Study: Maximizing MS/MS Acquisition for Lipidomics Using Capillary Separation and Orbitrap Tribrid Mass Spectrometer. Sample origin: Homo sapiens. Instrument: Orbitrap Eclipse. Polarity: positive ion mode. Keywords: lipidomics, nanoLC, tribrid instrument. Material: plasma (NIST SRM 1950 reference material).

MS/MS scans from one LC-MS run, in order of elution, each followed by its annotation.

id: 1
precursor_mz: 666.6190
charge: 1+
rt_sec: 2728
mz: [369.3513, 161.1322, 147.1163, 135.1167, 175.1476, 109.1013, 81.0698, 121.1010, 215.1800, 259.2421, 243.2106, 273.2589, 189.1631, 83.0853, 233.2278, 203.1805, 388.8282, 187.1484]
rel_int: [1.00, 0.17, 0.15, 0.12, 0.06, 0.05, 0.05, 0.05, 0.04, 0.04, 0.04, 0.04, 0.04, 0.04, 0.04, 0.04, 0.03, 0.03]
CE 18:2, C45H76O2, [M+NH4]+; cholesteryl ester by its class-specific fragments. Double-bond position and branching are not determined.
Assigned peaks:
81.0698 C6H9+
109.1013 C8H13+
121.1010 C9H13+
135.1167 C10H15+
147.1163 C11H15+
161.1322 C12H17+
175.1476 C13H19+
243.2106 C18H27+
259.2421 C19H31+
369.3513 C27H45+

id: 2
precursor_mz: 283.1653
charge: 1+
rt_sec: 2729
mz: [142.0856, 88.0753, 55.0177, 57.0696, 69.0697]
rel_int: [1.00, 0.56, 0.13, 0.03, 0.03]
Ion formula probably C14H23N2O4+.
Assigned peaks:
55.0177 C3H3O+
88.0753 C4H10NO+
142.0856 C7H12NO2+

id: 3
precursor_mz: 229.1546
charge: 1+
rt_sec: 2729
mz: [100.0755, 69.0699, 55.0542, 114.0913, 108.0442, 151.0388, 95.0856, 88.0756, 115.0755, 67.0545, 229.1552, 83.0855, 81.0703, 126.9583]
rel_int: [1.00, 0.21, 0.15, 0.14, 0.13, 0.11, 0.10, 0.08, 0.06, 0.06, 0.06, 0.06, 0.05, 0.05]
Ion formula probably C11H21N2O3+.
Assigned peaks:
55.0542 C4H7+
67.0545 C5H7+
69.0699 C5H9+
81.0703 C6H9+
83.0855 C6H11+
88.0756 C4H10NO+
95.0856 C7H11+
100.0755 C5H10NO+
108.0442 C6H6NO+
114.0913 C6H12NO+
115.0755 C6H11O2+
229.1552 C11H21N2O3+ precursor

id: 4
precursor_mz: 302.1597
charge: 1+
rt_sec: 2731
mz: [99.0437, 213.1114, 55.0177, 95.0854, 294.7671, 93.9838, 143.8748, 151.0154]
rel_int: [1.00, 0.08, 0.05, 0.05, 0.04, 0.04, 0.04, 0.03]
Ion C14H24NO6+, likely [M+NH4]+ of C14H20O6; structure open.
Assigned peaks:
55.0177 C3H3O+
95.0854 C7H11+
99.0437 C5H7O2+
213.1114 C11H17O4+ loss of C3H7NO2

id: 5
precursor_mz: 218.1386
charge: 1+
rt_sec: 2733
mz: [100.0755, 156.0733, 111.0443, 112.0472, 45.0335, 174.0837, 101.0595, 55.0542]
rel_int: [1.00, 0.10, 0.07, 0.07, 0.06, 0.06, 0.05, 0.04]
Ion formula C10H20NO4+; adduct and structure open.
Assigned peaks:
45.0335 C2H5O+
55.0542 C4H7+
100.0755 C5H10NO+
101.0595 C5H9O2+
111.0443 C6H7O2+

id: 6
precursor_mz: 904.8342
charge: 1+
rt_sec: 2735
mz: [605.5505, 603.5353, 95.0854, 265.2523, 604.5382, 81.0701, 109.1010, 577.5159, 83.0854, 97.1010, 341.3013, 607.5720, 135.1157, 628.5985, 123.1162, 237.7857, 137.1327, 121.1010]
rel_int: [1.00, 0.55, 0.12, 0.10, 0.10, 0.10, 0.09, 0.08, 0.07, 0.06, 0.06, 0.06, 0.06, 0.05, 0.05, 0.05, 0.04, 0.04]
Lipid: TG 54:2 (C57H106O6, [M+NH4]+).
Assigned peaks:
81.0701 C6H9+
83.0854 C6H11+
95.0854 C7H11+
97.1010 C7H13+
109.1010 C8H13+
121.1010 C9H13+
123.1162 C9H15+
135.1157 C10H15+
137.1327 C10H17+
265.2523 C18H33O+
577.5159 C37H69O4+
603.5353 C39H71O4+
605.5505 C39H73O4+

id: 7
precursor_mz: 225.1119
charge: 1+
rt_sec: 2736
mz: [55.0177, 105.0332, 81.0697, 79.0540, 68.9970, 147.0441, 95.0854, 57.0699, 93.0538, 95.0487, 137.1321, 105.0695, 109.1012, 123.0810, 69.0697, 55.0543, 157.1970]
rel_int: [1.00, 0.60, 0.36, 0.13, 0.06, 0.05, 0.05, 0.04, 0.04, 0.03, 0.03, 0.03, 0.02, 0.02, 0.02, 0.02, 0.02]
Ion C12H17O4+, likely [M+H]+ of C12H16O4; structure open.
Ranked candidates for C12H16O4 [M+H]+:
(2-prop-2-enoyloxycyclohexyl) prop-2-enoate, C=CC(=O)OC1CCCCC1OC(=O)C=C, p=10%
(4-prop-2-enoyloxycyclohexyl) prop-2-enoate, C=CC(=O)OC1CCC(OC(=O)C=C)CC1, p=8%
(3-prop-2-enoyloxycyclohexyl) prop-2-enoate, C=CC(=O)OC1CCCC(OC(=O)C=C)C1, p=3%
none of these, p=79%
Assigned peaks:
55.0177 C3H3O+
57.0699 C4H9+
68.9970 C3HO2+
79.0540 C6H7+
81.0697 C6H9+
95.0854 C7H11+
105.0332 C7H5O+
147.0441 C9H7O2+ loss of C3H10O2

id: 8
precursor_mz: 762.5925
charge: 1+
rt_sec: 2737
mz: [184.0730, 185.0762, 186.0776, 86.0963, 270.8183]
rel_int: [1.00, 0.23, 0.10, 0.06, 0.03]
No annotation.

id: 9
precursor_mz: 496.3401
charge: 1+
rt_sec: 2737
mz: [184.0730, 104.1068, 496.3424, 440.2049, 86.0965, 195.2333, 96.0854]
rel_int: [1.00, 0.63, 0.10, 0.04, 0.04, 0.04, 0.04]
[M+H]+ of LPC 16:0, C24H50NO7P (rule-based lipid annotation).
Assigned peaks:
104.1068 C5H14NO+
184.0730 C5H15NO4P+
496.3424 C24H51NO7P+ precursor

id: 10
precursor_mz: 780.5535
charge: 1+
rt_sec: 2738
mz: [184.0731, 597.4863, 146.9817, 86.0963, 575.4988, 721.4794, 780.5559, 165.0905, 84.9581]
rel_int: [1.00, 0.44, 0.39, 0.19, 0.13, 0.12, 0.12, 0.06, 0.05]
Ion formula C42H80NNaO8P+; adduct and structure open. Likely class: Glycerophospholipids.
Assigned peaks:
86.0963 C5H12N+
146.9817 C2H5NaO4P+
165.0905 C10H13O2+
575.4988 C35H68NaO4+
597.4863 C39H65O4+
780.5559 C42H80NNaO8P+ precursor

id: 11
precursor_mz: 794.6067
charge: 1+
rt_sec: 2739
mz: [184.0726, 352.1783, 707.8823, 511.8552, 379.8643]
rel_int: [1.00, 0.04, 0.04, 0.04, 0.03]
ether phosphatidylcholine; PC O-38:5; C46H84NO7P; [M+H]+. Only the total of carbons and double bonds is known.
Assigned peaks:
184.0726 C5H15NO4P+

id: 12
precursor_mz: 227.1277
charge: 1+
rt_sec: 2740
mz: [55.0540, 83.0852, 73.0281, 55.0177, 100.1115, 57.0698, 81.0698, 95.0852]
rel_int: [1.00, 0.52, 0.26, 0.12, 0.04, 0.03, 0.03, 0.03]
Ion formula C12H19O4+; adduct and structure open.
Assigned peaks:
55.0177 C3H3O+
55.0540 C4H7+
73.0281 C3H5O2+
83.0852 C6H11+
